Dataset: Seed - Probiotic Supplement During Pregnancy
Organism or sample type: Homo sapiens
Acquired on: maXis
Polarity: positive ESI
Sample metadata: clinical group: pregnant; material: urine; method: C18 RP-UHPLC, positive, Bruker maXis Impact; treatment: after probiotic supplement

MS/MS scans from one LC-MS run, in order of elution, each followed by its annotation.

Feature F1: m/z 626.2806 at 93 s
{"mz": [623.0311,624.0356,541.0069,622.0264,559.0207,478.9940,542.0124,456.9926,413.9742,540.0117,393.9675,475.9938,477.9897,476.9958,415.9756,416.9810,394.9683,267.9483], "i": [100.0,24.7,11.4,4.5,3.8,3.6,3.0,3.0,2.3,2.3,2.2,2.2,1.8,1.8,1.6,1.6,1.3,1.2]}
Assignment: Unassigned.

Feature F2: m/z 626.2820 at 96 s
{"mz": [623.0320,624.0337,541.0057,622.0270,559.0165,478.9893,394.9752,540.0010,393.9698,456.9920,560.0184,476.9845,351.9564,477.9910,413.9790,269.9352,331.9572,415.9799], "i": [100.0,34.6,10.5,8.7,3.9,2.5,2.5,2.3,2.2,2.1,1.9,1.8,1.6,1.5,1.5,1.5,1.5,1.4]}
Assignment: Unknown.

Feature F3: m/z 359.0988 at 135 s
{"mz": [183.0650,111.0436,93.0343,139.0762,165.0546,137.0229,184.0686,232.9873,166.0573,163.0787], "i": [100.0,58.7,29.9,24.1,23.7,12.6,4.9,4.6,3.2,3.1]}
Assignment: Ion C15H19O10+, likely [M+H]+ of C15H18O10; structure open. Likely class: Tannins.
Peaks: 93.0343 = C6H5O+; 111.0436 = C6H7O2+; 137.0229 = C7H5O3+; 139.0762 = C8H11O2+; 165.0546 = C9H9O3+ (loss of C6H10O7); 183.0650 = C9H11O4+ (loss of C6H8O6)

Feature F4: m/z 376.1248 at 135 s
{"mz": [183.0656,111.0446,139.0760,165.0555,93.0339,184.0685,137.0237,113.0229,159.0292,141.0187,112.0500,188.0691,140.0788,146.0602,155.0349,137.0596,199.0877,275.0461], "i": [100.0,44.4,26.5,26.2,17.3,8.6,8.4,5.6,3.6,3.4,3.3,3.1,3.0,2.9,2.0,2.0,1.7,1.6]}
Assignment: Ion C15H22NO10+, likely [M+NH4]+ of C15H18O10; structure open.
Peaks: 93.0339 = C6H5O+; 111.0446 = C6H7O2+; 113.0229 = C5H5O3+; 137.0237 = C7H5O3+; 139.0760 = C8H11O2+; 165.0555 = C9H9O3+; 183.0656 = C9H11O4+ (loss of C6H11NO6)

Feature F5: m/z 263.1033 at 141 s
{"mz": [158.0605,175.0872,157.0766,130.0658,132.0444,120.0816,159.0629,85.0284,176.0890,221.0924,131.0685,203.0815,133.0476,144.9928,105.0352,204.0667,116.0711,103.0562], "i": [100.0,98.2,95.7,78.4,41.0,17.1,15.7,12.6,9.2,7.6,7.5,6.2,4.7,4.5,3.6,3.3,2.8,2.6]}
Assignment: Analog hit: a known compound | CC(=O)NC(Cc1c[nH]c2ccccc(=O)c12)C(=O)O | [M+H]+ | delta -12.0000 | -C. 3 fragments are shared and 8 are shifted. Ion C13H15N2O4+, neutral C13H14N2O4. The link is tentative.
Peaks: 120.0816 = C8H10N+ (loss of C5H5NO4); 130.0658 = C9H8N+ (loss of C4H7NO4); 157.0766 = C10H9N2+ (loss of C3H6O4); 158.0605 = C10H8NO+ (loss of C3H7NO3); 175.0872 = C10H11N2O+ (loss of C3H4O3); 204.0667 = C11H10NO3+ (loss of C2H5NO)

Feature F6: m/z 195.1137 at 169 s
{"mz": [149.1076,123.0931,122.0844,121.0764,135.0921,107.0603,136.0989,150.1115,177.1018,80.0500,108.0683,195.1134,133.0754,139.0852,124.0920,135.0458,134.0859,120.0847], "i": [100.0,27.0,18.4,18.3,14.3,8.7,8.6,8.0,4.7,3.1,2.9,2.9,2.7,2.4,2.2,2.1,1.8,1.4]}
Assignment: Ion C10H15N2O2+, likely [M+H]+ of C10H14N2O2; structure open.
Structure candidates for C10H14N2O2 [M+H]+, most likely first: 4-(5,6-dimethylpyrazin-2-yl)butanoic acid, Cc1ncc(CCCC(=O)O)nc1C 0.10; Cc1cnc(C)c(CCCC(=O)O)n1 (in silico) 0.07; Cc1cnc(CCCC(=O)O)c(C)n1 (in silico) 0.04; not listed 0.79
Peaks: 107.0603 = C6H7N2+ (loss of C4H8O2); 121.0764 = C7H9N2+ (loss of C3H6O2); 122.0844 = C7H10N2+•; 135.0921 = C8H11N2+ (loss of C2H4O2); 149.1076 = C9H13N2+ (loss of CH2O2); 177.1018 = C10H13N2O+ (loss of H2O); 195.1134 = precursor

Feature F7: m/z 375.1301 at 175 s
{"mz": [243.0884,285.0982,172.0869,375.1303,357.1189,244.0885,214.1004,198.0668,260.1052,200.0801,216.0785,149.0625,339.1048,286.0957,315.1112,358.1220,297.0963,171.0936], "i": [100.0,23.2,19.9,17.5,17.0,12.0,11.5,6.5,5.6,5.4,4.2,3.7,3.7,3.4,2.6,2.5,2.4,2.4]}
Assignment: Ion C17H19N4O6+, likely [M+H]+ of C17H18N4O6; structure open. Likely class: Pteridines and derivatives.
Structure candidates for C17H18N4O6 [M+H]+, most likely first: Cc1cc2nc3c(=O)[nH]c(=O)nc-3n(CC(O)C(O)C(=O)CO)c2cc1C 0.27; Cc1cc2nc3c(=O)[nH]c(=O)nc-3n(CC3OC(O)C(O)C3O)c2cc1C 0.06; not listed 0.67
Peaks: 172.0869 = C10H10N3+; 198.0668 = C11H8N3O+ (loss of C6H11NO5); 214.1004 = C14H14O2+•; 243.0884 = C12H11N4O2+ (loss of C5H8O4); 244.0885 = C16H10N3+ (loss of CH9NO6); 285.0982 = C14H13N4O3+ (loss of C3H6O3); 375.1303 = precursor

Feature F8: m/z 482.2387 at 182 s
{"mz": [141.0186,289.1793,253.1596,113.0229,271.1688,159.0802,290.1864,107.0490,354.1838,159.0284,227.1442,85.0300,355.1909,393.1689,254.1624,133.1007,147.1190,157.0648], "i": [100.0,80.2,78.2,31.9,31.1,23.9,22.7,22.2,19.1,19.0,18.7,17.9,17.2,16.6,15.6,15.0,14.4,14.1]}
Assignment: [M+NH4]+ of C24H32O9: 16-Glucuronide-estriol, CC12CCC3c4ccc(O)cc4CCC3C1CC(OC1OC(C(=O)O)C(O)C(O)C1O)C2O, or an isomer much like it.
Structure candidates for C24H32O9 [M+NH4]+, most likely first: 16-Glucuronide-estriol, CC12CCC3c4ccc(O)cc4CCC3C1CC(OC1OC(C(=O)O)C(O)C(O)C1O)C2O 0.13; 16alpha,17alpha-estriol 17-O-(beta-glucuronate), CC12CCC3c4ccc(O)cc4CCC3C1CC(O)C2OC1OC(C(=O)O)C(O)C(O)C1O 0.13; estriol 3-glucuronide, CC12CCC3c4ccc(OC5OC(C(=O)O)C(O)C(O)C5O)cc4CCC3C1CC(O)C2O 0.13; CC12CCC3c4ccc(O)cc4CCC3C1CCC2(O)OC1OC(C(=O)O)C(O)C(O)C1O 0.05; not listed 0.56
Peaks: 107.0490 = C7H7O+; 113.0229 = C5H5O3+; 133.1007 = C10H13+; 141.0186 = C6H5O4+; 157.0648 = C11H9O+; 159.0284 = C6H7O5+; 159.0802 = C11H11O+; 227.1442 = C16H19O+; 253.1596 = C18H21O+; 354.1838 = C22H26O4+•; 355.1909 = C22H27O4+ (loss of C2H9NO5)

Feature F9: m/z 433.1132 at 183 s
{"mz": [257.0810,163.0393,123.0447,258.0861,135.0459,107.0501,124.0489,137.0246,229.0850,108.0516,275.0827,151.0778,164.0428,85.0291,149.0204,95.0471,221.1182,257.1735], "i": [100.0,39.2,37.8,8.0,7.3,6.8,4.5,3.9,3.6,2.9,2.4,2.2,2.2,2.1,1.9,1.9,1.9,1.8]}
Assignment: Ion formula C21H21O10+; adduct and structure open.
Peaks: 107.0501 = C7H7O+; 123.0447 = C7H7O2+; 163.0393 = C9H7O3+; 257.0810 = C15H13O4+ (loss of C6H8O6)

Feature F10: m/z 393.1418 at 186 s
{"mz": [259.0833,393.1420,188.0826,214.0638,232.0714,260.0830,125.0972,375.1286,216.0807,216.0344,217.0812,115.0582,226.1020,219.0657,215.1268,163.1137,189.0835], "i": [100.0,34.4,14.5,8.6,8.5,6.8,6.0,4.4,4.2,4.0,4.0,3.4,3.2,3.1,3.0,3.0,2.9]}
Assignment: Ion C17H21N4O7+, likely [M+H]+ of C17H20N4O7; structure open.
Structure candidates for C17H20N4O7 [M+H]+, most likely first: Cc1cc2nc3c(=O)[nH]c(=O)nc-3n(CC(O)C(O)C(O)CO)c2cc1CO 0.17; Riboflavol, Cc1cc2nc3c(=O)n(O)c(=O)nc-3n(CC(O)C(O)C(O)CO)c2cc1C 0.10; Cc1cc2c(nc3c(=O)[nH]c(=O)nc-3n2CC(O)C(O)C(O)CO)c(O)c1C (in silico) 0.06; Cc1cc2nc3c(=O)[nH]c(=O)nc-3n(CC(O)C(O)C(O)CO)c2c(O)c1C (in silico) 0.04; not listed 0.63
Peaks: 125.0972 = C8H13O+; 188.0826 = C10H10N3O+; 216.0807 = C16H10N+ (loss of CH11N3O7); 232.0714 = C11H10N3O3+ (loss of C6H11NO4); 259.0833 = C12H11N4O3+ (loss of C5H10O4); 260.0830 = C16H10N3O+ (loss of CH11NO6); 393.1420 = precursor

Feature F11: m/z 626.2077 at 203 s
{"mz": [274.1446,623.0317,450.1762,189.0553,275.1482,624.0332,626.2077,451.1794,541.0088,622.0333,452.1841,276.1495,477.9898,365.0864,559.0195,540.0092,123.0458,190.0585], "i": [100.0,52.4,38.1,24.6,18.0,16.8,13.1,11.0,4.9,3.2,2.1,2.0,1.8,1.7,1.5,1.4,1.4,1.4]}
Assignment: Ion C28H36NO15+, likely [M+H]+ of C28H35NO15; structure open.
Peaks: 189.0553 = C11H9O3+; 274.1446 = C16H20NO3+; 450.1762 = C22H28NO9+ (loss of C6H8O6); 626.2077 = precursor

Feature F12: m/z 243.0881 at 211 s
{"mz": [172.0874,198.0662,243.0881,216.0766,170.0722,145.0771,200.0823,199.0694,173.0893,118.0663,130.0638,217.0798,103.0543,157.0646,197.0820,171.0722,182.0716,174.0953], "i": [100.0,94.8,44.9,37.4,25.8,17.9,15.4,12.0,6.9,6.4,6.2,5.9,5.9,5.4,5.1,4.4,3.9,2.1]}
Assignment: [M+H]+ of lumichrome (C12H10N4O2); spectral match. c1(=O)[nH]c(=O)[nH]c2nc3cc(C)c(C)cc3nc12.
Peaks: 103.0543 = C8H7+ (loss of C4H4N4O2); 118.0663 = C8H8N+ (loss of C4H3N3O2); 145.0771 = C9H9N2+ (loss of C3H2N2O2); 170.0722 = C10H8N3+ (loss of C2H3NO2); 172.0874 = C10H10N3+ (loss of C2HNO2); 182.0716 = C11H8N3+ (loss of CH3NO2); 197.0820 = C11H9N4+ (loss of CH2O2); 198.0662 = C11H8N3O+ (loss of CH3NO); 200.0823 = C11H10N3O+ (loss of HNCO); 216.0766 = C11H10N3O2+ (loss of HCN); 243.0881 = precursor

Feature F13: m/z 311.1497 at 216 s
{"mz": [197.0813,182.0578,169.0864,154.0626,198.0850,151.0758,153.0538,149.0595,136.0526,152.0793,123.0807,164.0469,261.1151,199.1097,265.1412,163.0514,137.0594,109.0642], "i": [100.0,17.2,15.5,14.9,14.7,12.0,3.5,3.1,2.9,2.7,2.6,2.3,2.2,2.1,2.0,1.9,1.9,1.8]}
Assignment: Ion C16H23O6+, likely [M+H]+ of C16H22O6; structure open.
Structure candidates for C16H22O6 [M+H]+, most likely first: COC1=C(OC)C(=O)C(CCC(C)CCC(=O)O)=C(C)C1=O 0.23; COc1c(O)c(C)c2c(c1OC)OC(C)(CCC(=O)O)CC2 0.14; not listed 0.63
Peaks: 151.0758 = C9H11O2+ (loss of C7H12O4); 154.0626 = C8H10O3+•; 169.0864 = C9H13O3+ (loss of C7H10O3); 182.0578 = C9H10O4+•; 197.0813 = C10H13O4+ (loss of C6H10O2)

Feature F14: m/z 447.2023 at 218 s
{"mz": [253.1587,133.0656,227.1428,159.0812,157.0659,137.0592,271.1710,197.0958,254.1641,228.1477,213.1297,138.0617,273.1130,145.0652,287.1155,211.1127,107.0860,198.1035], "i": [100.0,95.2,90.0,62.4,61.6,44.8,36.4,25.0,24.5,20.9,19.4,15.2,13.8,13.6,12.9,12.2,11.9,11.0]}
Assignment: Ion formula C24H31O8+; adduct and structure open.
Structure candidates, most likely first: 16-Glucuronide-estriol, CC12CCC3c4ccc(O)cc4CCC3C1CC(OC1OC(C(=O)O)C(O)C(O)C1O)C2O as [M+H-H2O]+ 0.30; Estrone-3-(beta-D-glucuronide), CC12CCC3c4ccc(OC5OC(C(=O)O)C(O)C(O)C5O)cc4CCC3C1CCC2=O as [M+H]+ 0.21; 16alpha,17alpha-estriol 17-O-(beta-glucuronate), CC12CCC3c4ccc(O)cc4CCC3C1CC(O)C2OC1OC(C(=O)O)C(O)C(O)C1O as [M+H-H2O]+ 0.20; CC12CCC3c4ccc(O)cc4CCC3C1CCC2(O)OC1OC(C(=O)O)C(O)C(O)C1O as [M+H-H2O]+ 0.05; not listed 0.24
Peaks: 107.0860 = C8H11+; 133.0656 = C9H9O+; 137.0592 = C8H9O2+; 145.0652 = C10H9O+; 157.0659 = C11H9O+; 159.0812 = C11H11O+; 197.0958 = C14H13O+; 198.1035 = C14H14O+•; 211.1127 = C15H15O+; 227.1428 = C16H19O+; 253.1587 = C18H21O+ (loss of C6H10O7); 271.1710 = C18H23O2+ (loss of C6H8O6); 273.1130 = C16H17O4+ (loss of C8H14O4)

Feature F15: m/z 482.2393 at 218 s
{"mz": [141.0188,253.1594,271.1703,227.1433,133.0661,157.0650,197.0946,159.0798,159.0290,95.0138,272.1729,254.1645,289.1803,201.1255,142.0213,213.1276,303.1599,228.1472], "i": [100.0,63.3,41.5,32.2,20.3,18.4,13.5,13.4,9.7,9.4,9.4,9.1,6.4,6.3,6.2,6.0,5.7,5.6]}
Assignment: [M+NH4]+ of C24H32O9: 16-Glucuronide-estriol, CC12CCC3c4ccc(O)cc4CCC3C1CC(OC1OC(C(=O)O)C(O)C(O)C1O)C2O, or an isomer much like it.
Structure candidates for C24H32O9 [M+NH4]+, most likely first: 16-Glucuronide-estriol, CC12CCC3c4ccc(O)cc4CCC3C1CC(OC1OC(C(=O)O)C(O)C(O)C1O)C2O 0.25; 16alpha,17alpha-estriol 17-O-(beta-glucuronate), CC12CCC3c4ccc(O)cc4CCC3C1CC(O)C2OC1OC(C(=O)O)C(O)C(O)C1O 0.22; estriol 3-glucuronide, CC12CCC3c4ccc(OC5OC(C(=O)O)C(O)C(O)C5O)cc4CCC3C1CC(O)C2O 0.17; CC12CCC3c4ccc(O)cc4CCC3C1CCC2(O)OC1OC(C(=O)O)C(O)C(O)C1O 0.05; not listed 0.31
Peaks: 95.0138 = C5H3O2+; 133.0661 = C9H9O+; 141.0188 = C6H5O4+; 157.0650 = C11H9O+; 159.0290 = C6H7O5+; 213.1276 = C15H17O+; 227.1433 = C16H19O+; 253.1594 = C18H21O+; 271.1703 = C18H23O2+; 289.1803 = C18H25O3+ (loss of C6H11NO6); 303.1599 = C18H23O4+ (loss of C6H13NO5)

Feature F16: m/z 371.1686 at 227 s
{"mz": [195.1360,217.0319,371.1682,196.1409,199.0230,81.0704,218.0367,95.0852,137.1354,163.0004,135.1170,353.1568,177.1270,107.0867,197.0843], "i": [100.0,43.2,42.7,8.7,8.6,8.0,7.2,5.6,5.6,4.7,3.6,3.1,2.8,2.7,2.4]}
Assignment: Ion C16H28NaO8+, likely [M+Na]+ of C16H28O8; structure open.
Peaks: 81.0704 = C6H9+; 95.0852 = C7H11+; 195.1360 = C10H20NaO2+ (loss of C6H8O6); 217.0319 = C6H10NaO7+ (loss of C10H18O); 371.1682 = precursor

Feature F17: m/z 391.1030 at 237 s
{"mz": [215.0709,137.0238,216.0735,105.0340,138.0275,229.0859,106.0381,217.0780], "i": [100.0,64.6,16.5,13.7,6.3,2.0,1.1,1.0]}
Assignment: Ion C19H19O9+, likely [M+H]+ of C19H18O9; structure open.
Peaks: 105.0340 = C7H5O+; 137.0238 = C7H5O3+; 215.0709 = C13H11O3+ (loss of C6H8O6)

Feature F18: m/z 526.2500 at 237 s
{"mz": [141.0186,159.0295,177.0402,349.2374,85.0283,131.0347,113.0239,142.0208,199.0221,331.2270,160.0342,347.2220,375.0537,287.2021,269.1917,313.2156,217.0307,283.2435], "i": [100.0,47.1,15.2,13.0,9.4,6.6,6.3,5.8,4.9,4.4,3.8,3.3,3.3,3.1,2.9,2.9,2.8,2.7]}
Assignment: Ion C22H40NO13+, likely [M+NH4]+ of C22H36O13; structure open.
Peaks: 85.0283 = C4H5O2+; 113.0239 = C5H5O3+; 131.0347 = C5H7O4+; 141.0186 = C6H5O4+; 159.0295 = C6H7O5+; 177.0402 = C6H9O6+; 331.2270 = C21H31O3+ (loss of CH9NO10); 349.2374 = C21H33O4+ (loss of CH7NO9)

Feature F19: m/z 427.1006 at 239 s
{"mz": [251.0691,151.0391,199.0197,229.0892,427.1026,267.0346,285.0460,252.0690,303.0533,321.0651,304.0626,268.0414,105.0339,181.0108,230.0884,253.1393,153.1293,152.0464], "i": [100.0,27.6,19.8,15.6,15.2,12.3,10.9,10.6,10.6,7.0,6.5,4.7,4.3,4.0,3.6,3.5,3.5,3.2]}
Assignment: Ion C20H20NaO9+, likely [M+Na]+ of C20H20O9; structure open.
Structure candidates for C20H20O9 [M+Na]+, most likely first: COc1ccc(C(=O)c2ccccc2)c(OC2OC(C(=O)O)C(O)C(O)C2O)c1 (in silico) 0.15; not listed 0.85
Peaks: 105.0339 = C7H5O+; 151.0391 = C8H7O3+; 181.0108 = C6H6NaO5+; 251.0691 = C14H12NaO3+ (loss of C6H8O6); 427.1026 = precursor

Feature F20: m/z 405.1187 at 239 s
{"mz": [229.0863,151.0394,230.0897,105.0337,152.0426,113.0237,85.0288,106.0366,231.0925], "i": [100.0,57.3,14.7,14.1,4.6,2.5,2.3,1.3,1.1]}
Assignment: Ion C20H21O9+, likely [M+H]+ of C20H20O9; structure open.
Structure candidates for C20H20O9 [M+H]+, most likely first: COc1ccc(C(=O)c2ccccc2)c(OC2OC(C(=O)O)C(O)C(O)C2O)c1 (in silico) 0.20; not listed 0.80
Peaks: 105.0337 = C7H5O+; 151.0394 = C8H7O3+; 229.0863 = C14H13O3+ (loss of C6H8O6)
